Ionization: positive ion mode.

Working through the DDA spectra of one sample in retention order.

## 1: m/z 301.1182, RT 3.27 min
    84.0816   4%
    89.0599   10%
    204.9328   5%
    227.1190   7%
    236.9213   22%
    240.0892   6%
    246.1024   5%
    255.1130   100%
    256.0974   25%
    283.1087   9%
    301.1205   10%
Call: Tentative composition C16H17N2O4+. This ion alone may not settle the call.
Peak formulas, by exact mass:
  84.0816 C5H10N+
  227.1190 C14H15N2O+ (C2H2O3 lost)
  255.1130 C15H15N2O2+ (CH2O2 lost)
  256.0974 C15H14NO3+ (CH3NO lost)
  283.1087 C16H15N2O3+ (H2O lost)
  301.1205 C16H17N2O4+ precursor

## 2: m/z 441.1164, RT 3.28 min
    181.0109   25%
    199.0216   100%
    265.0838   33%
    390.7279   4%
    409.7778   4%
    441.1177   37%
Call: C21H22NaO9+; most likely C21H22O9 as [M+Na]+. No structure assigned.
Peak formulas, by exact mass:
  181.0109 C6H6NaO5+
  199.0216 C6H8NaO6+
  265.0838 C15H14NaO3+ (C6H8O6 lost)
  441.1177 C21H22NaO9+ precursor
Chance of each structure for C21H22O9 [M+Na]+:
  Equol 4'-O-glucuronide, O=C(O)C1OC(Oc2ccc(C3COc4cc(O)ccc4C3)cc2)C(O)C(O)C1O, p=0.12
  Equol 7-O-glucuronide, O=C(O)C1OC(Oc2ccc3c(c2)OCC(c2ccc(O)cc2)C3)C(O)C(O)C1O, p=0.10
  other, p=0.78

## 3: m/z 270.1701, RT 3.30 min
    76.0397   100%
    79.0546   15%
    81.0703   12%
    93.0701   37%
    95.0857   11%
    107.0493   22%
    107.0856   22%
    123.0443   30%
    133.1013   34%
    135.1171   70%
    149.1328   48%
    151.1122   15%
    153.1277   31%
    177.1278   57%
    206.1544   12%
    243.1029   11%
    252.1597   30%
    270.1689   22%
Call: The ion is C14H24NO4+. Likely class: Carboxylic acids and derivatives.
Peak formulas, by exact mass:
  76.0397 C2H6NO2+ (C12H18O2 lost)
  79.0546 C6H7+ (C8H17NO4 lost)
  81.0703 C6H9+ (C8H15NO4 lost)
  93.0701 C7H9+ (C7H15NO4 lost)
  95.0857 C7H11+ (C7H13NO4 lost)
  107.0493 C7H7O+ (C7H17NO3 lost)
  107.0856 C8H11+ (C6H13NO4 lost)
  123.0443 C7H7O2+ (C7H17NO2 lost)
  133.1013 C10H13+ (C4H11NO4 lost)
  135.1171 C10H15+ (C4H9NO4 lost)
  149.1328 C11H17+ (C3H7NO4 lost)
  151.1122 C10H15O+ (C4H9NO3 lost)
  153.1277 C10H17O+ (C4H7NO3 lost)
  177.1278 C12H17O+ (C2H7NO3 lost)
  206.1544 C13H20NO+ (CH2O2 + H2O lost)
  252.1597 C14H22NO3+ (H2O lost)
  270.1689 C14H24NO4+ precursor
Chance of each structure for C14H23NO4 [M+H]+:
  CCCCCC1C(=O)CCC1CC(=O)NCC(=O)O (in silico), p=0.12
  other, p=0.88

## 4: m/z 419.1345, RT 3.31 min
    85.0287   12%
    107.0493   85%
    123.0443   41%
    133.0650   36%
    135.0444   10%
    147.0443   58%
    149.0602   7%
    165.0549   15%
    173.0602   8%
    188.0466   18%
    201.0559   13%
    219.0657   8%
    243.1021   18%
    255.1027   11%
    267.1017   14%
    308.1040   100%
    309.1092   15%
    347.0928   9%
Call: C21H23O9+; most likely C21H22O9 as [M+H]+. No structure assigned.
Peak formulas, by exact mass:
  85.0287 C4H5O2+
  107.0493 C7H7O+
  123.0443 C7H7O2+
  133.0650 C9H9O+
  135.0444 C8H7O2+
  147.0443 C9H7O2+
  149.0602 C9H9O2+
  165.0549 C9H9O3+
  173.0602 C11H9O2+
  188.0466 C11H8O3+•
  201.0559 C12H9O3+
  219.0657 C12H11O4+
  243.1021 C15H15O3+ (C6H8O6 lost)
  255.1027 C16H15O3+ (C5H8O6 lost)
  267.1017 C17H15O3+ (C4H8O6 lost)
  308.1040 C19H16O4+•
  347.0928 C21H15O5+ (H8O4 lost)
Chance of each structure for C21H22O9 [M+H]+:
  Equol 7-O-glucuronide, O=C(O)C1OC(Oc2ccc3c(c2)OCC(c2ccc(O)cc2)C3)C(O)C(O)C1O, p=0.48
  Equol 4'-O-glucuronide, O=C(O)C1OC(Oc2ccc(C3COc4cc(O)ccc4C3)cc2)C(O)C(O)C1O, p=0.11
  other, p=0.41

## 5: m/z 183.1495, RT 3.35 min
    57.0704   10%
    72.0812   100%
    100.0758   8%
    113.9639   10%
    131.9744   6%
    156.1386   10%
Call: The ion is C10H19N2O+.
Peak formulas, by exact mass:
  57.0704 C4H9+ (C6H10N2O lost)
  72.0812 C4H10N+ (C6H9NO lost)
  100.0758 C5H10NO+ (C5H9N lost)
  156.1386 C9H18NO+ (HCN lost)

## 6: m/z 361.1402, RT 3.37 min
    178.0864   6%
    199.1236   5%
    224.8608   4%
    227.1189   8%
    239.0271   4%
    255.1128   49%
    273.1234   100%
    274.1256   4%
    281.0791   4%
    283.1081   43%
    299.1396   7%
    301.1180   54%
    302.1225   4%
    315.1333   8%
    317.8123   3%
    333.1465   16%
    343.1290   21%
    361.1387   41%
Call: C18H21N2O6+; most likely C18H20N2O6 as [M+H]+. No structure assigned.
Peak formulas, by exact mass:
  178.0864 C10H12NO2+ (C8H9NO4 lost)
  199.1236 C13H15N2+ (C5H6O6 lost)
  227.1189 C14H15N2O+ (C4H6O5 lost)
  255.1128 C15H15N2O2+ (C3H6O4 lost)
  273.1234 C15H17N2O3+ (C3H4O3 lost)
  283.1081 C16H15N2O3+ (C2H6O3 lost)
  299.1396 C17H19N2O3+ (CH2O3 lost)
  301.1180 C16H17N2O4+ (C2H4O2 lost)
  315.1333 C17H19N2O4+ (CH2O2 lost)
  333.1465 C17H21N2O5+ (CO lost)
  343.1290 C18H19N2O5+ (H2O lost)
  361.1387 C18H21N2O6+ precursor

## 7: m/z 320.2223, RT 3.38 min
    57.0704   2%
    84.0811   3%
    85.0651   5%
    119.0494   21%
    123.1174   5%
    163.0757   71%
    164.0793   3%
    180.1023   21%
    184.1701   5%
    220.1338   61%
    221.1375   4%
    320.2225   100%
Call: C19H30NO3+; most likely C19H29NO3 as [M+H]+. No structure assigned. Likely class: Benzene and substituted derivatives.
Peak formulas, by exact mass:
  85.0651 C5H9O+
  119.0494 C8H7O+
  123.1174 C9H15+ (C10H15NO3 lost)
  163.0757 C10H11O2+ (C9H19NO lost)
  180.1023 C10H14NO2+ (C9H16O lost)
  184.1701 C11H22NO+ (C8H8O2 lost)
  220.1338 C13H18NO2+ (C6H12O lost)
  320.2225 C19H30NO3+ precursor
Chance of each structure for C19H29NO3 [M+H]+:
  Cc1ccc(C(=O)OCCN2C(C)(C)CC(O)CC2(C)C)cc1 (in silico), p=0.15
  other, p=0.85

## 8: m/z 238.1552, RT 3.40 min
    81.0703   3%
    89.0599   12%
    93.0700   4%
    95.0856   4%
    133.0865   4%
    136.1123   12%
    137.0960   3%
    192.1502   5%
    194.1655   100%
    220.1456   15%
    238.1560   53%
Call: C12H20N3O2+; most likely C12H19N3O2 as [M+H]+. No structure assigned.
Peak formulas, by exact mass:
  95.0856 C7H11+ (C5H9N3O2 lost)
  136.1123 C9H14N+ (C3H6N2O2 lost)
  192.1502 C11H18N3+ (CH2O2 lost)
  194.1655 C11H20N3+ (CO2 lost)
  220.1456 C12H18N3O+ (H2O lost)
  238.1560 C12H20N3O2+ precursor
